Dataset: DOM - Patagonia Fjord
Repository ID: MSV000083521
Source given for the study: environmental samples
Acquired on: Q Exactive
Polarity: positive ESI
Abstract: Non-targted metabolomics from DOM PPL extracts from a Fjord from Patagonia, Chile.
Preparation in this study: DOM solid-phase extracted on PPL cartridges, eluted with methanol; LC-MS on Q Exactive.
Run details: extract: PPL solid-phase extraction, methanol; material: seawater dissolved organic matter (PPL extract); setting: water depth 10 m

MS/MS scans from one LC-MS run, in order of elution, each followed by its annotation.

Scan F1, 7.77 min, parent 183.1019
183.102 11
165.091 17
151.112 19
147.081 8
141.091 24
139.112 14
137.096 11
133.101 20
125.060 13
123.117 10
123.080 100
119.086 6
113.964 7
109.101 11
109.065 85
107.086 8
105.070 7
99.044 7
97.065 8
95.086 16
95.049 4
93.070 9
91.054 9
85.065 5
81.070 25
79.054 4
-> The ion is C10H15O3+.
Peaks: 79.054 C6H7+; 81.070 C6H9+; 85.065 C5H9O+ (C5H6O2 lost); 91.054 C7H7+ (C3H8O3 lost); 93.070 C7H9+ (C3H6O3 lost); 95.049 C6H7O+ (C4H8O2 lost); 95.086 C7H11+ (C3H4O3 lost); 97.065 C6H9O+ (C4H6O2 lost); 99.044 C5H7O2+ (C5H8O lost); 105.070 C8H9+ (C2H6O3 lost); 107.086 C8H11+ (C2H4O3 lost); 109.065 C7H9O+ (C3H6O2 lost); 109.101 C8H13+ (C2H2O3 lost); 119.086 C9H11+ (CH2O2 + H2O lost); 125.060 C7H9O2+ (C3H6O lost); 137.096 C9H13O+ (CH2O2 lost); 139.112 C9H15O+ (CO2 lost); 141.091 C8H13O2+ (C2H2O lost); 147.081 C10H11O+ (2 H2O lost); 165.091 C10H13O2+ (H2O lost); 183.102 C10H15O3+ (precursor)

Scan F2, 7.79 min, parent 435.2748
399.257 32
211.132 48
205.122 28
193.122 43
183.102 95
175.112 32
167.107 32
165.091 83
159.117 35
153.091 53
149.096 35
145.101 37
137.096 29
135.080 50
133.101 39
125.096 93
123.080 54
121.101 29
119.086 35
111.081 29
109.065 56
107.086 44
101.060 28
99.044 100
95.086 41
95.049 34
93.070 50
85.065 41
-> The ion is C25H39O6+.
Peaks: 85.065 C5H9O+; 93.070 C7H9+; 95.049 C6H7O+; 95.086 C7H11+; 99.044 C5H7O2+; 101.060 C5H9O2+; 107.086 C8H11+; 109.065 C7H9O+; 111.081 C7H11O+; 119.086 C9H11+; 137.096 C9H13O+; 145.101 C11H13+; 153.091 C9H13O2+; 159.117 C12H15+; 165.091 C10H13O2+; 167.107 C10H15O2+; 175.112 C12H15O+; 183.102 C10H15O3+; 193.122 C12H17O2+; 205.122 C13H17O2+; 211.132 C12H19O3+

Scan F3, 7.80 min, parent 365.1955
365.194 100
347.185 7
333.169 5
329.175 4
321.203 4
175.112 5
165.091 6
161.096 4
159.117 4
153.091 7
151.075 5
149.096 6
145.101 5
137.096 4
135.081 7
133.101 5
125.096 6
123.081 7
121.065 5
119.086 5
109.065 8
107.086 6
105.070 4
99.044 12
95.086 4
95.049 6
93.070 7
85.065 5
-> The ion is C20H29O6+.
Peaks: 85.065 C5H9O+; 93.070 C7H9+; 95.049 C6H7O+; 95.086 C7H11+; 99.044 C5H7O2+; 105.070 C8H9+; 107.086 C8H11+; 109.065 C7H9O+; 119.086 C9H11+; 121.065 C8H9O+; 137.096 C9H13O+; 145.101 C11H13+; 151.075 C9H11O2+; 153.091 C9H13O2+; 159.117 C12H15+; 161.096 C11H13O+; 165.091 C10H13O2+; 175.112 C12H15O+; 329.175 C20H25O4+ (2 H2O lost); 333.169 C19H25O5+ (CH4O lost); 347.185 C20H27O5+ (H2O lost); 365.194 C20H29O6+ (precursor)

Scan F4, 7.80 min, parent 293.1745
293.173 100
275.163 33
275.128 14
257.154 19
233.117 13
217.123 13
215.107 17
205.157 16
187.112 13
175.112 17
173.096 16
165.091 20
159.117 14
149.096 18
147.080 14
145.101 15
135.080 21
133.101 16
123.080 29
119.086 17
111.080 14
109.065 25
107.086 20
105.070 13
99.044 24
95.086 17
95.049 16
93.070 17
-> The ion is C17H25O4+.
Peaks: 93.070 C7H9+; 95.049 C6H7O+; 95.086 C7H11+; 99.044 C5H7O2+; 105.070 C8H9+; 107.086 C8H11+; 109.065 C7H9O+; 111.080 C7H11O+; 119.086 C9H11+; 145.101 C11H13+; 147.080 C10H11O+; 159.117 C12H15+; 165.091 C10H13O2+; 173.096 C12H13O+; 175.112 C12H15O+; 187.112 C13H15O+; 215.107 C14H15O2+ (C3H10O2 lost); 217.123 C14H17O2+ (C3H8O2 lost); 233.117 C14H17O3+ (C3H8O lost); 257.154 C17H21O2+ (2 H2O lost); 275.163 C17H23O3+ (H2O lost); 293.173 C17H25O4+ (precursor)

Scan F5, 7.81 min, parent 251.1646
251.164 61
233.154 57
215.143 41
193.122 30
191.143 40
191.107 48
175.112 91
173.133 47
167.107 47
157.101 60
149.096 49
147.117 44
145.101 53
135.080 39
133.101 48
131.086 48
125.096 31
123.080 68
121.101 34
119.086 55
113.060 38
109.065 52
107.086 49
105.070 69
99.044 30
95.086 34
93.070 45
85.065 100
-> Likely formula C15H22O3 ([M+H]+, ion C15H23O3+).
Peaks: 85.065 C5H9O+; 93.070 C7H9+; 95.086 C7H11+; 99.044 C5H7O2+; 105.070 C8H9+; 107.086 C8H11+; 109.065 C7H9O+; 113.060 C6H9O2+; 119.086 C9H11+; 131.086 C10H11+; 145.101 C11H13+; 147.117 C11H15+; 157.101 C12H13+ (C3H10O3 lost); 167.107 C10H15O2+ (C5H8O lost); 173.133 C13H17+ (C2H6O3 lost); 175.112 C12H15O+ (C3H8O2 lost); 191.107 C12H15O2+ (C3H8O lost); 191.143 C13H19O+ (C2H4O2 lost); 193.122 C12H17O2+ (C3H6O lost); 215.143 C15H19O+ (2 H2O lost); 233.154 C15H21O2+ (H2O lost); 251.164 C15H23O3+ (precursor)

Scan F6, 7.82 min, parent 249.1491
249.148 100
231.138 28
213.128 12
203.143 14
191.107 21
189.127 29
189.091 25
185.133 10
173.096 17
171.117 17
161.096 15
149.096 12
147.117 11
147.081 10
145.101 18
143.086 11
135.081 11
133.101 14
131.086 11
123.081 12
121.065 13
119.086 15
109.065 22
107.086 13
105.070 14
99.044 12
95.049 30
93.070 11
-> The ion is C15H21O3+.
Peaks: 93.070 C7H9+; 95.049 C6H7O+; 99.044 C5H7O2+; 105.070 C8H9+; 107.086 C8H11+; 109.065 C7H9O+; 119.086 C9H11+; 121.065 C8H9O+; 131.086 C10H11+; 143.086 C11H11+; 145.101 C11H13+; 147.081 C10H11O+; 147.117 C11H15+; 161.096 C11H13O+ (C4H8O2 lost); 171.117 C13H15+ (C2H6O3 lost); 173.096 C12H13O+ (C3H8O2 lost); 185.133 C14H17+ (CH2O2 + H2O lost); 189.091 C12H13O2+ (C3H8O lost); 189.127 C13H17O+ (C2H4O2 lost); 191.107 C12H15O2+ (C3H6O lost); 203.143 C14H19O+ (CH2O2 lost); 213.128 C15H17O+ (2 H2O lost); 231.138 C15H19O2+ (H2O lost); 249.148 C15H21O3+ (precursor)

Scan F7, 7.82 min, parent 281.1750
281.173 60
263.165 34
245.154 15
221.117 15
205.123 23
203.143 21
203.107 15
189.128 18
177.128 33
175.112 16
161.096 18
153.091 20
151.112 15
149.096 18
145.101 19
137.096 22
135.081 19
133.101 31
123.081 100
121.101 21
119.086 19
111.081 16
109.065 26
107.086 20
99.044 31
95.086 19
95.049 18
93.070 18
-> The ion is C16H25O4+.
Peaks: 93.070 C7H9+; 95.049 C6H7O+; 95.086 C7H11+; 99.044 C5H7O2+; 107.086 C8H11+; 109.065 C7H9O+; 111.081 C7H11O+; 119.086 C9H11+; 137.096 C9H13O+; 145.101 C11H13+; 151.112 C10H15O+; 153.091 C9H13O2+; 161.096 C11H13O+; 175.112 C12H15O+; 177.128 C12H17O+; 189.128 C13H17O+ (C3H8O3 lost); 203.107 C13H15O2+ (C3H10O2 lost); 203.143 C14H19O+ (C2H6O3 lost); 205.123 C13H17O2+ (C3H8O2 lost); 221.117 C13H17O3+ (C3H8O lost); 245.154 C16H21O2+ (2 H2O lost); 263.165 C16H23O3+ (H2O lost); 281.173 C16H25O4+ (precursor)

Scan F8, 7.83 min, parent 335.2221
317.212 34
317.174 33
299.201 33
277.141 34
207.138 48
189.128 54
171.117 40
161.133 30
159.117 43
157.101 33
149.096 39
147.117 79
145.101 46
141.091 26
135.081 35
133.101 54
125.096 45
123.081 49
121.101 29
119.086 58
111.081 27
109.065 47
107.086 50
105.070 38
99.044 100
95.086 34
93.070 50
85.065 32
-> The ion is C20H31O4+.
Peaks: 85.065 C5H9O+; 93.070 C7H9+; 95.086 C7H11+; 99.044 C5H7O2+; 105.070 C8H9+; 107.086 C8H11+; 109.065 C7H9O+; 111.081 C7H11O+; 119.086 C9H11+; 141.091 C8H13O2+; 145.101 C11H13+; 147.117 C11H15+; 157.101 C12H13+; 159.117 C12H15+; 161.133 C12H17+; 171.117 C13H15+; 189.128 C13H17O+; 207.138 C13H19O2+; 299.201 C20H27O2+ (2 H2O lost); 317.212 C20H29O3+ (H2O lost)

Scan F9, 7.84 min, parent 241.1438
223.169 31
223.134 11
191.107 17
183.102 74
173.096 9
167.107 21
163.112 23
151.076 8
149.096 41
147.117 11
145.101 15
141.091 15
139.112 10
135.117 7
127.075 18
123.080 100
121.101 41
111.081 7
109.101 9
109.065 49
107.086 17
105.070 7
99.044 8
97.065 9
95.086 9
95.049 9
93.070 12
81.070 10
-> The ion is C13H21O4+.
Peaks: 81.070 C6H9+; 93.070 C7H9+; 95.049 C6H7O+; 95.086 C7H11+; 97.065 C6H9O+; 99.044 C5H7O2+; 105.070 C8H9+; 107.086 C8H11+; 109.065 C7H9O+; 109.101 C8H13+; 111.081 C7H11O+; 127.075 C7H11O2+; 135.117 C10H15+; 139.112 C9H15O+; 141.091 C8H13O2+; 145.101 C11H13+ (C2H8O4 lost); 147.117 C11H15+ (C2H6O4 lost); 151.076 C9H11O2+ (C4H10O2 lost); 163.112 C11H15O+ (C2H6O3 lost); 167.107 C10H15O2+ (C3H6O2 lost); 173.096 C12H13O+ (CH8O3 lost); 183.102 C10H15O3+ (C3H6O lost); 191.107 C12H15O2+ (CH6O2 lost)

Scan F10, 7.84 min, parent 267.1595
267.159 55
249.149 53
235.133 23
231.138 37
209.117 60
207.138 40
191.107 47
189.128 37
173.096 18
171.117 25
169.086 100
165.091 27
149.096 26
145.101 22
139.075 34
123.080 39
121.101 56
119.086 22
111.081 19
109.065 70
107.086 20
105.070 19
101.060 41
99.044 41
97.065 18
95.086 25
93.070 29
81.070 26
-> The ion is C15H23O4+.
Peaks: 81.070 C6H9+; 93.070 C7H9+; 95.086 C7H11+; 97.065 C6H9O+; 99.044 C5H7O2+; 101.060 C5H9O2+; 105.070 C8H9+; 107.086 C8H11+; 109.065 C7H9O+; 111.081 C7H11O+; 119.086 C9H11+; 139.075 C8H11O2+; 145.101 C11H13+; 165.091 C10H13O2+; 169.086 C9H13O3+ (C6H10O lost); 171.117 C13H15+ (C2H8O4 lost); 173.096 C12H13O+ (C3H10O3 lost); 189.128 C13H17O+ (C2H6O3 lost); 191.107 C12H15O2+ (C3H8O2 lost); 207.138 C13H19O2+ (C2H4O2 lost); 209.117 C12H17O3+ (C3H6O lost); 231.138 C15H19O2+ (2 H2O lost); 235.133 C14H19O3+ (CH4O lost); 249.149 C15H21O3+ (H2O lost); 267.159 C15H23O4+ (precursor)

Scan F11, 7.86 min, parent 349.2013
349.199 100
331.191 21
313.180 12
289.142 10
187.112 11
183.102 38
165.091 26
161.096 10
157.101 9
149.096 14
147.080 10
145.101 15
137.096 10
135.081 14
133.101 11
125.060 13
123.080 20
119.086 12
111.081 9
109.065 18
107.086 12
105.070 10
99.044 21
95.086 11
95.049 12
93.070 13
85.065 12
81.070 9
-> The ion is C20H29O5+.
Peaks: 81.070 C6H9+; 85.065 C5H9O+; 93.070 C7H9+; 95.049 C6H7O+; 95.086 C7H11+; 99.044 C5H7O2+; 105.070 C8H9+; 107.086 C8H11+; 109.065 C7H9O+; 111.081 C7H11O+; 119.086 C9H11+; 125.060 C7H9O2+; 137.096 C9H13O+; 145.101 C11H13+; 147.080 C10H11O+; 157.101 C12H13+; 161.096 C11H13O+; 165.091 C10H13O2+; 183.102 C10H15O3+; 187.112 C13H15O+; 313.180 C20H25O3+ (2 H2O lost); 331.191 C20H27O4+ (H2O lost); 349.199 C20H29O5+ (precursor)

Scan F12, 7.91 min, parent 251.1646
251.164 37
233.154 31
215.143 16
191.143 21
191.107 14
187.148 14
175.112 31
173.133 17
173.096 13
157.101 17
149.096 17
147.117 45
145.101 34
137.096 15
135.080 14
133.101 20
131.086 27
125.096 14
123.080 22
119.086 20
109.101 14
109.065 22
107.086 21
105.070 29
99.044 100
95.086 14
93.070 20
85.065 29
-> The ion is C15H23O3+.
Peaks: 85.065 C5H9O+; 93.070 C7H9+; 95.086 C7H11+; 99.044 C5H7O2+; 105.070 C8H9+; 107.086 C8H11+; 109.065 C7H9O+; 109.101 C8H13+; 119.086 C9H11+; 131.086 C10H11+; 137.096 C9H13O+; 145.101 C11H13+; 147.117 C11H15+; 157.101 C12H13+ (C3H10O3 lost); 173.096 C12H13O+ (C3H10O2 lost); 173.133 C13H17+ (C2H6O3 lost); 175.112 C12H15O+ (C3H8O2 lost); 187.148 C14H19+ (CH2O2 + H2O lost); 191.107 C12H15O2+ (C3H8O lost); 191.143 C13H19O+ (C2H4O2 lost); 215.143 C15H19O+ (2 H2O lost); 233.154 C15H21O2+ (H2O lost); 251.164 C15H23O3+ (precursor)

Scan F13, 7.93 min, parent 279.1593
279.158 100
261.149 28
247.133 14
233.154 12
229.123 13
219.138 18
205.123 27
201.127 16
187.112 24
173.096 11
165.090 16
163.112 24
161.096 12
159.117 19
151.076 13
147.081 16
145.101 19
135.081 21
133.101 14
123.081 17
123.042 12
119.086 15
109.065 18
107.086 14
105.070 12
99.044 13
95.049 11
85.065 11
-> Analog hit: artemisinin | CC1CCC2C(C)C(=O)OC3OC4(C)CCC1C32OO4 | [M+H-H2O]+ | delta +14.0157 | +CH2. Ion formula C16H23O4+. Treat the relationship as a lead only.
Peaks: 85.065 C5H9O+; 95.049 C6H7O+; 105.070 C8H9+; 107.086 C8H11+; 109.065 C7H9O+; 119.086 C9H11+; 145.101 C11H13+; 147.081 C10H11O+; 151.076 C9H11O2+; 159.117 C12H15+; 161.096 C11H13O+; 163.112 C11H15O+; 173.096 C12H13O+; 187.112 C13H15O+ (C3H8O3 lost); 201.127 C14H17O+ (C2H6O3 lost); 205.123 C13H17O2+ (C3H6O2 lost); 219.138 C14H19O2+ (C2H4O2 lost); 229.123 C15H17O2+ (CH6O2 lost); 233.154 C15H21O2+ (CH2O2 lost); 247.133 C15H19O3+ (CH4O lost); 261.149 C16H21O3+ (H2O lost); 279.158 C16H23O4+ (precursor)

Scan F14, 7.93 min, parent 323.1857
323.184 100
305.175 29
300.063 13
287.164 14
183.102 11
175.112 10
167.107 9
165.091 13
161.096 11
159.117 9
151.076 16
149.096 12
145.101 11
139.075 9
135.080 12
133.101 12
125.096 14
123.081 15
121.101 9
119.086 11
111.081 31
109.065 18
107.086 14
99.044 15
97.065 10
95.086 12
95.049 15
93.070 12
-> The ion is C18H27O5+.
Peaks: 93.070 C7H9+; 95.049 C6H7O+; 95.086 C7H11+; 97.065 C6H9O+; 99.044 C5H7O2+; 107.086 C8H11+; 109.065 C7H9O+; 111.081 C7H11O+; 119.086 C9H11+; 139.075 C8H11O2+; 145.101 C11H13+; 151.076 C9H11O2+; 159.117 C12H15+; 161.096 C11H13O+; 165.091 C10H13O2+; 167.107 C10H15O2+; 175.112 C12H15O+; 183.102 C10H15O3+; 287.164 C18H23O3+ (2 H2O lost); 305.175 C18H25O4+ (H2O lost); 323.184 C18H27O5+ (precursor)

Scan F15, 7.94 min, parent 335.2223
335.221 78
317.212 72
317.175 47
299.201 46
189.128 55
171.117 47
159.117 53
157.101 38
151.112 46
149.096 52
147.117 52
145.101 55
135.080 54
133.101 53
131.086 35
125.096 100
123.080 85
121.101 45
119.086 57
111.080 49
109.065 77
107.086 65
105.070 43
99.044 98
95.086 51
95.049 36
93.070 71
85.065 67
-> The ion is C20H31O4+.
Peaks: 85.065 C5H9O+; 93.070 C7H9+; 95.049 C6H7O+; 95.086 C7H11+; 99.044 C5H7O2+; 105.070 C8H9+; 107.086 C8H11+; 109.065 C7H9O+; 111.080 C7H11O+; 119.086 C9H11+; 131.086 C10H11+; 145.101 C11H13+; 147.117 C11H15+; 151.112 C10H15O+; 157.101 C12H13+; 159.117 C12H15+; 171.117 C13H15+; 189.128 C13H17O+; 299.201 C20H27O2+ (2 H2O lost); 317.212 C20H29O3+ (H2O lost); 335.221 C20H31O4+ (precursor)

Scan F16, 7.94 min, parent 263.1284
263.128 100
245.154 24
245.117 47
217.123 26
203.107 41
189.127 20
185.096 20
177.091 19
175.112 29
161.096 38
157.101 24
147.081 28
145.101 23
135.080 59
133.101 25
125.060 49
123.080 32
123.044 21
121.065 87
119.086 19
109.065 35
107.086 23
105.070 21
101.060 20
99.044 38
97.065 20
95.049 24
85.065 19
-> The ion is C15H19O4+.
Peaks: 85.065 C5H9O+; 95.049 C6H7O+; 97.065 C6H9O+; 99.044 C5H7O2+; 101.060 C5H9O2+; 105.070 C8H9+; 107.086 C8H11+; 109.065 C7H9O+; 119.086 C9H11+; 121.065 C8H9O+; 123.044 C7H7O2+; 125.060 C7H9O2+; 145.101 C11H13+; 147.081 C10H11O+; 157.101 C12H13+; 161.096 C11H13O+; 175.112 C12H15O+ (C3H4O3 lost); 177.091 C11H13O2+ (C4H6O2 lost); 185.096 C13H13O+ (C2H6O3 lost); 189.127 C13H17O+ (C2H2O3 lost); 203.107 C13H15O2+ (C2H4O2 lost); 217.123 C14H17O2+ (CH2O2 lost); 245.117 C15H17O3+ (H2O lost); 263.128 C15H19O4+ (precursor)

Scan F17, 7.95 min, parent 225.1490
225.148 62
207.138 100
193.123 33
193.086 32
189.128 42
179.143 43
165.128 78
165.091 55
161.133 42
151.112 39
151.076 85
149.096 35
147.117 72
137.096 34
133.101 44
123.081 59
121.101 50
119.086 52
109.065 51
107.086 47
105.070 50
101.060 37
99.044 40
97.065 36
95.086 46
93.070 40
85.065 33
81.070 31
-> Likely formula C13H20O3 ([M+H]+, ion C13H21O3+).
Peaks: 81.070 C6H9+; 85.065 C5H9O+; 93.070 C7H9+; 95.086 C7H11+; 97.065 C6H9O+; 99.044 C5H7O2+; 101.060 C5H9O2+; 105.070 C8H9+; 107.086 C8H11+; 109.065 C7H9O+; 119.086 C9H11+; 137.096 C9H13O+ (C4H8O2 lost); 147.117 C11H15+ (C2H6O3 lost); 151.076 C9H11O2+ (C4H10O lost); 151.112 C10H15O+ (C3H6O2 lost); 161.133 C12H17+ (CH2O2 + H2O lost); 165.091 C10H13O2+ (C3H8O lost); 165.128 C11H17O+ (C2H4O2 lost); 179.143 C12H19O+ (CH2O2 lost); 189.128 C13H17O+ (2 H2O lost); 193.123 C12H17O2+ (CH4O lost); 207.138 C13H19O2+ (H2O lost); 225.148 C13H21O3+ (precursor)

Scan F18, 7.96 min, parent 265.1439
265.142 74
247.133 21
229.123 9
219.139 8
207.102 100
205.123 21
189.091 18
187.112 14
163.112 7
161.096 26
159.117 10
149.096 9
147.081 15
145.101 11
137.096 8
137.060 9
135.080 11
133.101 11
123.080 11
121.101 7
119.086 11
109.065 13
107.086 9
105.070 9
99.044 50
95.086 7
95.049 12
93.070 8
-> The ion is C15H21O4+.
Peaks: 93.070 C7H9+; 95.049 C6H7O+; 95.086 C7H11+; 99.044 C5H7O2+; 105.070 C8H9+; 107.086 C8H11+; 109.065 C7H9O+; 119.086 C9H11+; 137.060 C8H9O2+; 137.096 C9H13O+; 145.101 C11H13+; 147.081 C10H11O+; 159.117 C12H15+; 161.096 C11H13O+; 163.112 C11H15O+; 187.112 C13H15O+ (C2H6O3 lost); 189.091 C12H13O2+ (C3H8O2 lost); 205.123 C13H17O2+ (C2H4O2 lost); 207.102 C12H15O3+ (C3H6O lost); 219.139 C14H19O2+ (CH2O2 lost); 229.123 C15H17O2+ (2 H2O lost); 247.133 C15H19O3+ (H2O lost); 265.142 C15H21O4+ (precursor)

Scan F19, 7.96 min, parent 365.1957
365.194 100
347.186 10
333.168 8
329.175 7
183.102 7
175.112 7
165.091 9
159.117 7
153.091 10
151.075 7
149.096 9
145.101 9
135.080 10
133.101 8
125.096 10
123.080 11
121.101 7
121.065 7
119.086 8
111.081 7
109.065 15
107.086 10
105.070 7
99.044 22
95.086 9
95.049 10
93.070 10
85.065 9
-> No annotation.

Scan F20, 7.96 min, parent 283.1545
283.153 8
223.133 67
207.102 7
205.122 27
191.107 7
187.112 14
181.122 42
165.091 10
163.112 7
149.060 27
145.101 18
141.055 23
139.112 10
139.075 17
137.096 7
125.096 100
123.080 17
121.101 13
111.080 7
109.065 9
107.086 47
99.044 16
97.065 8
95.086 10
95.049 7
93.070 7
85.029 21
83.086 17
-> The ion is C15H23O5+.
Peaks: 83.086 C6H11+; 85.029 C4H5O2+; 93.070 C7H9+; 95.049 C6H7O+; 95.086 C7H11+; 97.065 C6H9O+; 99.044 C5H7O2+; 107.086 C8H11+; 109.065 C7H9O+; 111.080 C7H11O+; 137.096 C9H13O+; 139.075 C8H11O2+; 139.112 C9H15O+; 141.055 C7H9O3+; 145.101 C11H13+; 149.060 C9H9O2+; 163.112 C11H15O+; 165.091 C10H13O2+; 181.122 C11H17O2+; 187.112 C13H15O+ (C2H8O4 lost); 191.107 C12H15O2+ (C3H8O3 lost); 205.122 C13H17O2+ (C2H6O3 lost); 207.102 C12H15O3+ (C3H8O2 lost); 223.133 C13H19O3+ (C2H4O2 lost); 283.153 C15H23O5+ (precursor)
